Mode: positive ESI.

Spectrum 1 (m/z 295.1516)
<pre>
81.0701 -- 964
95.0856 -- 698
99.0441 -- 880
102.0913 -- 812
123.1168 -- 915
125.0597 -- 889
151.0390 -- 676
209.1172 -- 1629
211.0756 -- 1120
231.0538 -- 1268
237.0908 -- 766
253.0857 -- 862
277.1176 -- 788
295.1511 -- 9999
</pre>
The ion is C14H24NaO5+. This ion alone may not settle the call. Eluted at 2.0 min.

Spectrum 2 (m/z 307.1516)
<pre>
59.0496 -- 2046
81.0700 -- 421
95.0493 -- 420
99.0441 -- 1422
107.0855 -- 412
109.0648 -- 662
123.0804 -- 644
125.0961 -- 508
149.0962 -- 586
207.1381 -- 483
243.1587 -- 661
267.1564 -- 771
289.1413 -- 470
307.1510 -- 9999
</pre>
Peaks explained: 243.1587 C13H23O4+, 109.0648 C7H9O+, 99.0441 C5H7O2+, 59.0496 C3H7O+. Ion C15H24NaO5+, likely [M+Na]+ of C15H24O5; structure open. Eluted at 2.1 min.

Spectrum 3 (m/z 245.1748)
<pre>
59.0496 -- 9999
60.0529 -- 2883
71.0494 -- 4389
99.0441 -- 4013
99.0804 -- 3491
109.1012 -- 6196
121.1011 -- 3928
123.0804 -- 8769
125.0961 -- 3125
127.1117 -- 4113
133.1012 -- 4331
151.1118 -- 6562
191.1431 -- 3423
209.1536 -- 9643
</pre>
Assigned ions: 209.1536 C13H21O2+, 151.1118 C10H15O+, 109.1012 C8H13+, 59.0496 C3H7O+. Ion C13H25O4+, likely [M+H]+ of C13H24O4; structure open. Eluted at 2.1 min.

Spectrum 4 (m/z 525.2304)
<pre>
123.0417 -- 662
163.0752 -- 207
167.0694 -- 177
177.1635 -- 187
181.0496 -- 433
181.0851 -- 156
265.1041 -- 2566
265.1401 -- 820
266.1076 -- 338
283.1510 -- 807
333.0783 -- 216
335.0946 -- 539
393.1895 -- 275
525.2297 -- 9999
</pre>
Main product ions: 265.1401 C13H22NaO4+, 265.1041 C12H18NaO5+. Ion C24H38NaO11+, likely [M+Na]+ of C24H38O11; structure open. Eluted at 2.1 min.
Possible structures for C24H38O11 [M+Na]+ (probability): Eriojaposide A, CC1=CC(=O)CC(C)(C)C1C=CC(C)OC1OC(COC2OCC(O)C(O)C2O)C(O)C(O)C1O: 7%; CC(=O)C=CC1=C(C)CC(OC2OC(COC3OCC(O)(CO)C3O)C(O)C(O)C2O)CC1(C)C: 3%; not listed: 90%

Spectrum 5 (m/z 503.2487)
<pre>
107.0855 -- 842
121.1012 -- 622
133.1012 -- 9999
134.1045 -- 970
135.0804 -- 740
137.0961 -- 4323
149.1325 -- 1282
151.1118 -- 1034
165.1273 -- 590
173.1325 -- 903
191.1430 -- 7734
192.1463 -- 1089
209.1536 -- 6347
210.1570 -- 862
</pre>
Peaks explained: 209.1536 C13H21O2+, 191.1430 C13H19O+, 151.1118 C10H15O+, 149.1325 C11H17+, 137.0961 C9H13O+, 133.1012 C10H13+. The ion is C24H39O11+. Class: Fatty Acyls. Eluted at 2.1 min.

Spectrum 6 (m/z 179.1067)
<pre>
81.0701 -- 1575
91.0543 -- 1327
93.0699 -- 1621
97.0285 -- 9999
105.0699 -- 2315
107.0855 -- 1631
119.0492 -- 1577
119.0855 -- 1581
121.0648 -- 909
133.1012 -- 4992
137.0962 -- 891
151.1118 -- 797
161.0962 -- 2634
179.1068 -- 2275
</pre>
Fragments: 133.1012 C10H13+, 97.0285 C5H5O2+. The ion is C11H15O2+. Eluted at 2.2 min.

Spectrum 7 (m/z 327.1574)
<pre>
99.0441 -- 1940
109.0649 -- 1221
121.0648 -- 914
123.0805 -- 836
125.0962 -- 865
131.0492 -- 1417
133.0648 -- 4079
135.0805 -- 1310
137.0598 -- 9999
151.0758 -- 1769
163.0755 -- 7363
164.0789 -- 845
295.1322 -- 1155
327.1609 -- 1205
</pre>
The ion is C20H23O4+. Eluted at 2.2 min.

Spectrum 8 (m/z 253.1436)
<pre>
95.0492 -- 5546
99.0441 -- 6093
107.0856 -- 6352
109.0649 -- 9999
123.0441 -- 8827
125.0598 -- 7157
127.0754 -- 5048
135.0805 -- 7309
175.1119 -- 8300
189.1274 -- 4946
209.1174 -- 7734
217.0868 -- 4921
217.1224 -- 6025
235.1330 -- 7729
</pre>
Best ion formula, uncertain: C14H21O4+. Eluted at 2.2 min.

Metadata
Sample origin: Homo sapiens
MS platform: Q Exactive
Time: day 5
Extract: ethanol-water (9:1)
Material: arm skin swab
Method: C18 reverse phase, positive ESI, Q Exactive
